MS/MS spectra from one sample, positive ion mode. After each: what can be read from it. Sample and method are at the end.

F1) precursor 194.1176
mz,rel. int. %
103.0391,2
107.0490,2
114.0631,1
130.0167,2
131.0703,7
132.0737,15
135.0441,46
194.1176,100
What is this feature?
The ion is C11H16NO2+. Confidence 0.98. tR 43 s.

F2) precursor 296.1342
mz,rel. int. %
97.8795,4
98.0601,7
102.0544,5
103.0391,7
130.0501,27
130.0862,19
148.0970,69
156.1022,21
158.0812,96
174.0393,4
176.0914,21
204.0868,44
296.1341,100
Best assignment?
Tentative composition C11H22NO8+. Confidence 0.58. tR 53 s.

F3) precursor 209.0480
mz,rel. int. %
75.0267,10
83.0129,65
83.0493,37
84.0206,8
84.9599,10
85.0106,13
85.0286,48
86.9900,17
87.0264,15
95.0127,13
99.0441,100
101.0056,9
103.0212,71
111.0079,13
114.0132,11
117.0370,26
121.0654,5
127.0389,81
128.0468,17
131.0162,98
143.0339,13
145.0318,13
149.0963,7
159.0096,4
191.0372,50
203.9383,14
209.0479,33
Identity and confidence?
Fragments: 131.0162 C5H7O2S+, 99.0441 C5H7O2+. The ion is C7H13O5S+. Confidence 1.00. tR 56 s.

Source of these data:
Organism listed for the study: Coral
Instrument: Q Exactive
Data set: Coral Organelles
Keywords: Coral, non-targted metabolomics
